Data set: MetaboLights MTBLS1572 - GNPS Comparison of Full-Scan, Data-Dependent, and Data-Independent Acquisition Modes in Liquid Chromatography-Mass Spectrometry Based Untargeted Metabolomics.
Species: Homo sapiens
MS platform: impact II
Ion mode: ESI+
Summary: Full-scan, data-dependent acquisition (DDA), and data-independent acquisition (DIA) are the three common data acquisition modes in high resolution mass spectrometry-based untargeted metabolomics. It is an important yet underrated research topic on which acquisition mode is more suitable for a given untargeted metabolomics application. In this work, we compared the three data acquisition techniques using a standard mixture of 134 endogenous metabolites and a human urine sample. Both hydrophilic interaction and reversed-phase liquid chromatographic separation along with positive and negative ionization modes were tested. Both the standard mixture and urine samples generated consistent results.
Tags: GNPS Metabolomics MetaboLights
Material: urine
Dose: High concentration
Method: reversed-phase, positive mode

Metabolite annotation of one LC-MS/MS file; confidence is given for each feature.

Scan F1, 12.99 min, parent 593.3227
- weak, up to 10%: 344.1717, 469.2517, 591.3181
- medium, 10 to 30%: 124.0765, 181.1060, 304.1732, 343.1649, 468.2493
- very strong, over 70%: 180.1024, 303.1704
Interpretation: Unassigned.

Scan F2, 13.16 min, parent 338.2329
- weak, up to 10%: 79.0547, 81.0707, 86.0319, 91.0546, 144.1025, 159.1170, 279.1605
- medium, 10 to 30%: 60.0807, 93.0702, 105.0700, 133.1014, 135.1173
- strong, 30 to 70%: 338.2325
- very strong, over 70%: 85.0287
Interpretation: Fragments are those of a acylcarnitine. Mass fits CAR 12:3, C19H31NO4, as [M+H]+. Double-bond position and branching are not determined.
Annotated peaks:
  60.0807 = C3H10N+
  79.0547 = C6H7+
  81.0707 = C6H9+
  85.0287 = C4H5O2+
  91.0546 = C7H7+
  93.0702 = C7H9+
  105.0700 = C8H9+
  133.1014 = C10H13+
  135.1173 = C10H15+
  144.1025 = C7H14NO2+
  159.1170 = C12H15+
  279.1605 = C16H23O4+
  338.2325 = precursor

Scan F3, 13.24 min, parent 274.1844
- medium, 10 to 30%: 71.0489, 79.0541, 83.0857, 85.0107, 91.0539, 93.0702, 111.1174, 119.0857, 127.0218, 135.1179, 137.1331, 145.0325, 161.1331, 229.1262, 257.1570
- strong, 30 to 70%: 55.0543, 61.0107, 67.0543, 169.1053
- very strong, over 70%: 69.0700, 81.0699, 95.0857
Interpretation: The ion is C14H28NO2S+. Estimated probability 0.99.
Annotated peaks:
  55.0543 = C4H7+
  61.0107 = C2H5S+
  67.0543 = C5H7+
  69.0700 = C5H9+
  71.0489 = C4H7O+
  79.0541 = C6H7+
  81.0699 = C6H9+
  83.0857 = C6H11+
  85.0107 = C4H5S+
  91.0539 = C7H7+
  93.0702 = C7H9+
  95.0857 = C7H11+
  111.1174 = C8H15+
  119.0857 = C9H11+
  127.0218 = C6H7OS+
  135.1179 = C10H15+
  137.1331 = C10H17+
  145.0325 = C6H9O2S+
  161.1331 = C12H17+
  169.1053 = C10H17S+
  229.1262 = C12H21O2S+
  257.1570 = C14H25O2S+

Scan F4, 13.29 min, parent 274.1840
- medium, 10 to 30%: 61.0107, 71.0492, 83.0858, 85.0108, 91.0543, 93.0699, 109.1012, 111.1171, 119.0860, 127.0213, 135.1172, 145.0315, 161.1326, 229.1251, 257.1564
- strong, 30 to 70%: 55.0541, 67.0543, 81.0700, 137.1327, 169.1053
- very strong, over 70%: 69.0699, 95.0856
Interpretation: The ion is C14H28NO2S+. Estimated probability 0.91.
Annotated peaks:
  55.0541 = C4H7+
  61.0107 = C2H5S+
  67.0543 = C5H7+
  69.0699 = C5H9+
  71.0492 = C4H7O+
  81.0700 = C6H9+
  83.0858 = C6H11+
  85.0108 = C4H5S+
  91.0543 = C7H7+
  93.0699 = C7H9+
  95.0856 = C7H11+
  109.1012 = C8H13+
  111.1171 = C8H15+
  119.0860 = C9H11+
  127.0213 = C6H7OS+
  135.1172 = C10H15+
  137.1327 = C10H17+
  145.0315 = C6H9O2S+
  161.1326 = C12H17+
  169.1053 = C10H17S+
  229.1251 = C12H21O2S+
  257.1564 = C14H25O2S+

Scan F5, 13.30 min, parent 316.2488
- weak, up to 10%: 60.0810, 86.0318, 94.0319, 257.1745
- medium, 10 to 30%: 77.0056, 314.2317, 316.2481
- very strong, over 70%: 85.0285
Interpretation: CAR 10:0, C17H33NO4, [M+H]+; acylcarnitine by its class-specific fragments.
Annotated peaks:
  60.0810 = C3H10N+
  85.0285 = C4H5O2+
  257.1745 = C14H25O4+
  316.2481 = precursor
